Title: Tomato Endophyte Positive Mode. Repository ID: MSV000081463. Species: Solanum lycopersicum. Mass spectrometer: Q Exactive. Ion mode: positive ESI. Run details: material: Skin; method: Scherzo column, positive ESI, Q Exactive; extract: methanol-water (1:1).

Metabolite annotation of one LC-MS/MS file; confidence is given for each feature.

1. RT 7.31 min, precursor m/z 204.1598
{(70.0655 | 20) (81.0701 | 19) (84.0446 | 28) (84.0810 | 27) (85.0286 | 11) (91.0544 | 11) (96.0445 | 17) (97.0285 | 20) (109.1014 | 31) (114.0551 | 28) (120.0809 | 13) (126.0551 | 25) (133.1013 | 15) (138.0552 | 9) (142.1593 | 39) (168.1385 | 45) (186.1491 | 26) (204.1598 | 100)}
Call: Composition C10H22NO3+; not identified further.
Assigned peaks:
204.1598: precursor
186.1491: C10H20NO2+ loss of H2O
168.1385: C10H18NO+ loss of 2 H2O
142.1593: C9H20N+ loss of CH2O3
133.1013: C10H13+ loss of H9NO3
120.0809: C8H10N+ loss of C2H12O3
109.1014: C8H13+ loss of C2H9NO3
97.0285: C5H5O2+
96.0445: C5H6NO+
91.0544: C7H7+
85.0286: C4H5O2+
84.0810: C5H10N+
84.0446: C4H6NO+
81.0701: C6H9+
70.0655: C4H8N+

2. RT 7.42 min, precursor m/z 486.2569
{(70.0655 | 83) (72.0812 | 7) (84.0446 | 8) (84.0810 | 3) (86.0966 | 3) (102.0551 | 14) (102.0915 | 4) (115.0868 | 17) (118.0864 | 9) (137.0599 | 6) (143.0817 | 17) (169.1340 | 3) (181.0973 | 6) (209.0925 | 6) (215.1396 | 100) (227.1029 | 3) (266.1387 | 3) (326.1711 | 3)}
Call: Likely formula C21H35N5O8 ([M+H]+, ion C21H36N5O8+). Class: Polypeptides.
Possible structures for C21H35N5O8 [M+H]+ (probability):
CC(N)C(=O)NC(C)C(=O)NC(CCC(=O)O)C(=O)N1CCCC1C(=O)NC(C(=O)O)C(C)C (in silico): 0.17
none of these: 0.83
Assigned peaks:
215.1396: C10H19N2O3+
209.0925: C10H13N2O3+
181.0973: C9H13N2O2+
143.0817: C6H11N2O2+
137.0599: C8H9O2+
118.0864: C5H12NO2+
115.0868: C5H11N2O+
102.0551: C4H8NO2+
84.0446: C4H6NO+
72.0812: C4H10N+
70.0655: C4H8N+

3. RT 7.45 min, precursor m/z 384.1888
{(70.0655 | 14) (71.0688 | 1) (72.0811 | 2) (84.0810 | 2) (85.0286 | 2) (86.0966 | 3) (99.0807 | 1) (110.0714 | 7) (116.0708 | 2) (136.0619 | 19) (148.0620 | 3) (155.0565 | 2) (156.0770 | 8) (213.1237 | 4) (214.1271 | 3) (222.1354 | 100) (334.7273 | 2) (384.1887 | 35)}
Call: Likely formula C16H25N5O6 ([M+H]+, ion C16H26N5O6+).
Possible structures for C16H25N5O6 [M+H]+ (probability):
Dihydrozeatin O-Glucoside, CC(CCNc1ncnc2[nH]cnc12)COC1OC(CO)C(O)C(O)C1O: 0.22
Dihydrozeatin-9-glucoside, CC(CO)CCNc1ncnc2c1ncn2C1OC(CO)C(O)C(O)C1O: 0.20
dihydrozeatin-7-N-glucose, CC(CO)CCNc1ncnc2ncn(C3OC(CO)C(O)C(O)C3O)c12: 0.19
none of these: 0.39
Assigned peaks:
384.1887: precursor
222.1354: C10H16N5O+
156.0770: C6H10N3O2+
136.0619: C5H6N5+
110.0714: C5H8N3+
70.0655: C4H8N+

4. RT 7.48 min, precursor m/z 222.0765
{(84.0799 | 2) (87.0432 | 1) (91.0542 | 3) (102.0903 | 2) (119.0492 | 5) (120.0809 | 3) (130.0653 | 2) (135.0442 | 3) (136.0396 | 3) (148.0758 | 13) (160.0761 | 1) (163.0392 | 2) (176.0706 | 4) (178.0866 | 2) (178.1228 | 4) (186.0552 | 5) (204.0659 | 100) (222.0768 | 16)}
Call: Composition C11H12NO4+; not identified further.
Assigned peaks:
222.0768: precursor
204.0659: C11H10NO3+ loss of H2O
186.0552: C11H8NO2+ loss of 2 H2O
176.0706: C10H10NO2+ loss of CH2O2
148.0758: C9H10NO+ loss of C2H2O3
119.0492: C8H7O+

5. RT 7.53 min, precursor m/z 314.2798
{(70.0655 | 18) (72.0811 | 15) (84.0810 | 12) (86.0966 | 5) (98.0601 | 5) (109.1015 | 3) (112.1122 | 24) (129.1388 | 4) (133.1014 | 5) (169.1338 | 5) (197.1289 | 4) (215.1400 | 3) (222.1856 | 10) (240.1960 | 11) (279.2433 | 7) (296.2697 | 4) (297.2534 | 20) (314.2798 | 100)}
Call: Level 3: related to the [M+H]+ ion of 3-hydroxydecanoyl spermidine, CCCCCCCC(O)CC(=O)NCCCCNCCCN, with -H2 (-2.0157 Da). 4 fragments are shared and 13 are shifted. Ion C17H36N3O2+, neutral C17H35N3O2. The scaffold is a hypothesis.
Assigned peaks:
314.2798: precursor
297.2534: C17H33N2O2+ loss of NH3
296.2697: C17H34N3O+ loss of H2O
279.2433: C17H31N2O+ loss of H2O + NH3
240.1960: C14H26NO2+ loss of C3H10N2
222.1856: C14H24NO+ loss of C3H12N2O
169.1338: C9H17N2O+
133.1014: C10H13+
129.1388: C7H17N2+
112.1122: C7H14N+
98.0601: C5H8NO+
84.0810: C5H10N+
72.0811: C4H10N+
70.0655: C4H8N+

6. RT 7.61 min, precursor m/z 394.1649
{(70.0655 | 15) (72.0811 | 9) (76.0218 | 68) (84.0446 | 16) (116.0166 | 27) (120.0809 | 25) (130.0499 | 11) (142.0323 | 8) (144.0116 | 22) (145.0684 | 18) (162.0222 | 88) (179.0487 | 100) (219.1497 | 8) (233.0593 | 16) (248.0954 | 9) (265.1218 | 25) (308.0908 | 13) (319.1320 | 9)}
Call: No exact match. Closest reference: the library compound, CCCCCCCCCC(=O)NC(CCC(=O)NC(CS)C(=O)NCC(=O)O)C(=O)O ([M+H]+ 462.2268), shifted by -68.0626 (-C5H8). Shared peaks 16, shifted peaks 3. So [M+H]+ of C15H27N3O7S. The link is tentative.
Assigned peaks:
319.1320: C13H23N2O5S+ loss of C2H5NO2
308.0908: C10H18N3O6S+ loss of C5H10O
265.1218: C10H21N2O4S+
233.0593: C8H13N2O4S+
162.0222: C5H8NO3S+
145.0684: C7H13OS+
144.0116: C5H6NO2S+
142.0323: C6H8NOS+
130.0499: C5H8NO3+
116.0166: C4H6NOS+
84.0446: C4H6NO+
76.0218: C2H6NS+

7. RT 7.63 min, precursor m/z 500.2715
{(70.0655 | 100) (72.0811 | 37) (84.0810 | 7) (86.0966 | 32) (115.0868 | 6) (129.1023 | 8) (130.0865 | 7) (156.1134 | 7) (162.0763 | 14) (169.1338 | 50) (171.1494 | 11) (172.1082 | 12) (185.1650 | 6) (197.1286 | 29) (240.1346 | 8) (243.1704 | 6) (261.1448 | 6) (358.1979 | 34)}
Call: Likely formula C22H37N5O8 ([M+H]+, ion C22H38N5O8+). Class: Polypeptides.
Possible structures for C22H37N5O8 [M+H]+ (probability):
COC(=O)C(CCC(=O)O)NC(=O)C(NC(=O)C1CCCN1C(=O)C(C)NC(=O)C(C)N)C(C)C (in silico): 0.17
none of these: 0.83
Assigned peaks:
358.1979: C16H28N3O6+
261.1448: C11H21N2O5+
243.1704: C12H23N2O3+
240.1346: C11H18N3O3+
197.1286: C10H17N2O2+
185.1650: C10H21N2O+
172.1082: C7H14N3O2+
171.1494: C9H19N2O+
169.1338: C9H17N2O+
162.0763: C6H12NO4+
156.1134: C7H14N3O+
130.0865: C6H12NO2+
129.1023: C6H13N2O+
115.0868: C5H11N2O+
86.0966: C5H12N+
84.0810: C5H10N+
72.0811: C4H10N+
70.0655: C4H8N+

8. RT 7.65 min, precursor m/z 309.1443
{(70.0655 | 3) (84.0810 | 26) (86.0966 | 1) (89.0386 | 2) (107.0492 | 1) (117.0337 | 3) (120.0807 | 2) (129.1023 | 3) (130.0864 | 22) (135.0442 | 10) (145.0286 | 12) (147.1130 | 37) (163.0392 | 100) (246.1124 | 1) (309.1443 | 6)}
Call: C15H20N2O5, [M+H]+: Caffeoyl lysine or an isomer (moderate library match). C(=O)(O)C(N)CCCCNC(=O)C=Cc1ccc(O)c(O)c1.
Assigned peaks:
309.1443: precursor
163.0392: C9H7O3+
147.1130: C6H15N2O2+
145.0286: C9H5O2+
135.0442: C8H7O2+
130.0864: C6H12NO2+
129.1023: C6H13N2O+
117.0337: C8H5O+
107.0492: C7H7O+
84.0810: C5H10N+
70.0655: C4H8N+

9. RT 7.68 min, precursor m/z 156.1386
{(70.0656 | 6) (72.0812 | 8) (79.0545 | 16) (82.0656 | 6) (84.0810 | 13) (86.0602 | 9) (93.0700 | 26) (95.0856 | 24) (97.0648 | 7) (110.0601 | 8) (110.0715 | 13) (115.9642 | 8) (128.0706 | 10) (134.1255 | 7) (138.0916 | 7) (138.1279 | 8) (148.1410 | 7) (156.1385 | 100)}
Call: Composition C9H18NO+; not identified further.
Possible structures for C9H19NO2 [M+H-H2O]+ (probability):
9-aminononanoic acid, NCCCCCCCCC(=O)O: 0.41
none of these: 0.59
Assigned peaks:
156.1385: precursor
138.1279: C9H16N+ loss of H2O
97.0648: C6H9O+ loss of C3H9N
95.0856: C7H11+ loss of C2H7NO
93.0700: C7H9+ loss of C2H9NO
86.0602: C4H8NO+ loss of C5H10
84.0810: C5H10N+ loss of C4H8O
82.0656: C5H8N+ loss of C4H10O
79.0545: C6H7+ loss of C3H11NO
72.0812: C4H10N+ loss of C5H8O
70.0656: C4H8N+ loss of C5H10O

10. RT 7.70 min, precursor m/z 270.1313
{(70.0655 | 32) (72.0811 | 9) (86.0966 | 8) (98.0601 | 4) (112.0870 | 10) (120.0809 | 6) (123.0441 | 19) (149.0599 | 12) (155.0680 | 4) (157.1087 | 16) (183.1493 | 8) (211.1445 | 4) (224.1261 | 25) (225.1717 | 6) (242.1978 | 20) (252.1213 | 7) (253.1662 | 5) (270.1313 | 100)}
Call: Likely formula C11H21NO5 ([M+Na]+, ion C11H21NNaO5+). Another ion of the same compound would help confirm this.
Assigned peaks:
270.1313: precursor
252.1213: C11H19NNaO4+ loss of H2O
224.1261: C10H19NNaO3+ loss of CH2O2
155.0680: C6H12NaO3+
149.0599: C9H9O2+
123.0441: C7H7O2+
120.0809: C8H10N+
98.0601: C5H8NO+
86.0966: C5H12N+
72.0811: C4H10N+
70.0655: C4H8N+

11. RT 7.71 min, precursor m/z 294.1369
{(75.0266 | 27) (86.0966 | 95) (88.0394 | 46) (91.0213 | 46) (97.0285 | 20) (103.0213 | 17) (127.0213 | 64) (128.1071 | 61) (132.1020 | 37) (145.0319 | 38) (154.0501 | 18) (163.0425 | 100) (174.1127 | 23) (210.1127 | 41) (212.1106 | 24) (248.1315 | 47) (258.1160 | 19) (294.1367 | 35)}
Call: Likely formula C12H23NO5S ([M+H]+, ion C12H24NO5S+). Class: Carboxylic acids and derivatives.
Assigned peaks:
294.1367: precursor
258.1160: C12H20NO3S+ loss of 2 H2O
248.1315: C11H22NO3S+ loss of CH2O2
212.1106: C11H18NOS+ loss of CH6O4
210.1127: C11H16NO3+ loss of CH8O2S
174.1127: C8H16NO3+
163.0425: C6H11O3S+
154.0501: C7H8NO3+
145.0319: C6H9O2S+
132.1020: C6H14NO2+
128.1071: C7H14NO+
127.0213: C6H7OS+
103.0213: C4H7OS+
97.0285: C5H5O2+
91.0213: C3H7OS+
88.0394: C3H6NO2+
86.0966: C5H12N+
75.0266: C3H7S+

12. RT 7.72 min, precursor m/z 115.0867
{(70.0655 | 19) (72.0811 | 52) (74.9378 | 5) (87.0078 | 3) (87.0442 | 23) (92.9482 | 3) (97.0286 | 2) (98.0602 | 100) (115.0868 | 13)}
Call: Composition C5H11N2O+; not identified further.
Assigned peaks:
115.0868: precursor
98.0602: C5H8NO+ loss of NH3
72.0811: C4H10N+ loss of HNCO
70.0655: C4H8N+ loss of CH3NO

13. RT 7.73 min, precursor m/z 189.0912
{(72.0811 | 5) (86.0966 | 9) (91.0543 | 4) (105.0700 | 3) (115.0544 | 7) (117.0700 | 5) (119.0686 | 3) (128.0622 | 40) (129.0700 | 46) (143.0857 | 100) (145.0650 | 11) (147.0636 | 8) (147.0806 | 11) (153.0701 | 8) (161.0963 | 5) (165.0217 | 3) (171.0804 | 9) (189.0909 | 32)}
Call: Composition C12H13O2+; not identified further.
Assigned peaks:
189.0909: precursor
171.0804: C12H11O+ loss of H2O
161.0963: C11H13O+ loss of CO
153.0701: C12H9+ loss of 2 H2O
147.0806: C10H11O+ loss of C2H2O
145.0650: C10H9O+ loss of C2H4O
143.0857: C11H11+ loss of CH2O2
129.0700: C10H9+ loss of C2H4O2
128.0622: C10H8+•
117.0700: C9H9+ loss of C3H4O2
115.0544: C9H7+ loss of C3H6O2
91.0543: C7H7+ loss of C5H6O2

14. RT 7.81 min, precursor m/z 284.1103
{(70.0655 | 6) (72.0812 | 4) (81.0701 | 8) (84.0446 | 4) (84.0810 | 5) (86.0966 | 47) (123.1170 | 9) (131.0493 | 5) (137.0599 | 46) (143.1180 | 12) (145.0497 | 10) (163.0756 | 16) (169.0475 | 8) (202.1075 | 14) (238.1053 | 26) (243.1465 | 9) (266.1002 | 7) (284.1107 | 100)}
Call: Likely formula C11H19NO6 ([M+Na]+, ion C11H19NNaO6+).
Assigned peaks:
284.1107: precursor
266.1002: C11H17NNaO5+ loss of H2O
238.1053: C10H17NNaO4+ loss of CH2O2
202.1075: C9H16NO4+ loss of C2H3NaO2
169.0475: C6H10NaO4+
163.0756: C10H11O2+
145.0497: C6H9O4+
137.0599: C8H9O2+
131.0493: C9H7O+
123.1170: C9H15+
86.0966: C5H12N+
84.0810: C5H10N+
84.0446: C4H6NO+
81.0701: C6H9+
72.0812: C4H10N+
70.0655: C4H8N+

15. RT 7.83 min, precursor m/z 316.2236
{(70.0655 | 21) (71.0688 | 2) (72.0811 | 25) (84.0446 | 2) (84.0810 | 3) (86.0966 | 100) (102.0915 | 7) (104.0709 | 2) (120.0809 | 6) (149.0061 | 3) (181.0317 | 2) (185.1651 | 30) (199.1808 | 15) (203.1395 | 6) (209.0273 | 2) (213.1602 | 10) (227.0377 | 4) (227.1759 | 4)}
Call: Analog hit: H-Leu-Ile-OH | CCC(C)C(NC(=O)C(N)CC(C)C)C(=O)O | [M+H]+ | delta +71.0371 | +C3H5NO. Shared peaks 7, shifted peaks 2. Formula C15H29N3O4, [M+H]+. Treat the relationship as a lead only.
Assigned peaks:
203.1395: C9H19N2O3+
199.1808: C11H23N2O+
185.1651: C10H21N2O+
120.0809: C8H10N+
86.0966: C5H12N+
84.0810: C5H10N+
72.0811: C4H10N+
70.0655: C4H8N+

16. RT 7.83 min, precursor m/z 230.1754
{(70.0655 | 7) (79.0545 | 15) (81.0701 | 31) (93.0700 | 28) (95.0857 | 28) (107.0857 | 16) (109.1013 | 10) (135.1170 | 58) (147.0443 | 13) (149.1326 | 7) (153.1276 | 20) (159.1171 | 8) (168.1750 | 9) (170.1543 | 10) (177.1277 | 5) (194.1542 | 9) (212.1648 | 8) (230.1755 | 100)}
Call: Composition C12H24NO3+; not identified further.
Assigned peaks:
230.1755: precursor
212.1648: C12H22NO2+ loss of H2O
194.1542: C12H20NO+ loss of 2 H2O
177.1277: C12H17O+ loss of 2 H2O + NH3
170.1543: C10H20NO+ loss of C2H4O2
168.1750: C11H22N+ loss of CH2O3
159.1171: C12H15+ loss of H9NO3
153.1276: C10H17O+ loss of C2H7NO2
149.1326: C11H17+ loss of CH7NO3
135.1170: C10H15+ loss of C2H9NO3
109.1013: C8H13+
107.0857: C8H11+
95.0857: C7H11+
93.0700: C7H9+
81.0701: C6H9+
79.0545: C6H7+
70.0655: C4H8N+

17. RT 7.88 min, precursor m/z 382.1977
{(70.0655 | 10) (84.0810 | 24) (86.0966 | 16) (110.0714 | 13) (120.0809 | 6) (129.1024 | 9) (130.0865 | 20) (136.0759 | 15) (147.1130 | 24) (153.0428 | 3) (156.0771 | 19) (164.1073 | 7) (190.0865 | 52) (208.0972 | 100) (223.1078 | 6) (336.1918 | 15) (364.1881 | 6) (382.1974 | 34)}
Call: Likely formula C18H27N3O6 ([M+H]+, ion C18H28N3O6+). Class: Carboxylic acids and derivatives.
Assigned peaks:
382.1974: precursor
364.1881: C18H26N3O5+ loss of H2O
336.1918: C17H26N3O4+ loss of CH2O2
223.1078: C11H15N2O3+
208.0972: C11H14NO3+
190.0865: C11H12NO2+
164.1073: C10H14NO+
156.0771: C6H10N3O2+
147.1130: C6H15N2O2+
136.0759: C8H10NO+
130.0865: C6H12NO2+
129.1024: C6H13N2O+
120.0809: C8H10N+
110.0714: C5H8N3+
86.0966: C5H12N+
84.0810: C5H10N+
70.0655: C4H8N+

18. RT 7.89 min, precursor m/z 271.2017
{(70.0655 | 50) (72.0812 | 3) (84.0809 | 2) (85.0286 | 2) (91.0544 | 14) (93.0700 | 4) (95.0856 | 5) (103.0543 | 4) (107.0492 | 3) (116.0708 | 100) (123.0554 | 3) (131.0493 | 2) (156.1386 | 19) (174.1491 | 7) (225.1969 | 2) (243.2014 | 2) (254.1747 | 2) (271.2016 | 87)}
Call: Likely formula C14H26N2O3 ([M+H]+, ion C14H27N2O3+). Class: Carboxylic acids and derivatives.
Possible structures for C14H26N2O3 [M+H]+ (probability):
NCCCCCCCCC(=O)N1CCCC1C(=O)O (in silico): 0.17
C=CCC(NC(=O)CCC(CCN)C(C)C)C(=O)O: 0.03
none of these: 0.80
Assigned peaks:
271.2016: precursor
174.1491: C9H20NO2+ loss of C5H7NO
156.1386: C9H18NO+
116.0708: C5H10NO2+
95.0856: C7H11+
91.0544: C7H7+
70.0655: C4H8N+

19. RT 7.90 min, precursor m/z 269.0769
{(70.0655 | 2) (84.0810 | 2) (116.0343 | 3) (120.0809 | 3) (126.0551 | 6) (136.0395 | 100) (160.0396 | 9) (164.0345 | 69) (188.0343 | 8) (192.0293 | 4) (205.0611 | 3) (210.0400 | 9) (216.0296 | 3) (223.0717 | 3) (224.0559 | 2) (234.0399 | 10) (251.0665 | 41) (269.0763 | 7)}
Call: Likely formula C11H12N2O6 ([M+H]+, ion C11H13N2O6+).
Possible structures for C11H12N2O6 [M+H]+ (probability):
3-[(2-amino-3-carboxypropanoyl)amino]-4-hydroxybenzoic acid, NC(CC(=O)O)C(=O)Nc1cc(C(=O)O)ccc1O: 0.07
NC(=O)CC(Nc1cc(C(=O)O)ccc1O)C(=O)O (in silico): 0.07
NC(=O)CC(Nc1c(O)cccc1C(=O)O)C(=O)O (in silico): 0.05
none of these: 0.81
Assigned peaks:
269.0763: precursor
251.0665: C11H11N2O5+ loss of H2O
234.0399: C11H8NO5+ loss of H2O + NH3
210.0400: C9H8NO5+ loss of C2H5NO
188.0343: C10H6NO3+ loss of CH7NO3
164.0345: C8H6NO3+
160.0396: C9H6NO2+
136.0395: C7H6NO2+
126.0551: C6H8NO2+

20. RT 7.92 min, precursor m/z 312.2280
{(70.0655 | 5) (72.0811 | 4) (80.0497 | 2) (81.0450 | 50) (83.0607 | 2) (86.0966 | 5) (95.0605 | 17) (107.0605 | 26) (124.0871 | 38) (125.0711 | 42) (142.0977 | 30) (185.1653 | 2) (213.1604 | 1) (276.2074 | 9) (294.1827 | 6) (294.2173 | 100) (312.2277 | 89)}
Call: Likely formula C16H29N3O3 ([M+H]+, ion C16H30N3O3+).
Possible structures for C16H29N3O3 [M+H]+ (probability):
O=C(CCCCCCCCCO)NC(CO)Cc1cnc[nH]1 (in silico): 0.13
none of these: 0.87
Assigned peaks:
312.2277: precursor
294.2173: C16H28N3O2+ loss of H2O
276.2074: C16H26N3O+ loss of 2 H2O
142.0977: C6H12N3O+
125.0711: C6H9N2O+
124.0871: C6H10N3+
107.0605: C6H7N2+
95.0605: C5H7N2+
86.0966: C5H12N+
81.0450: C4H5N2+
70.0655: C4H8N+
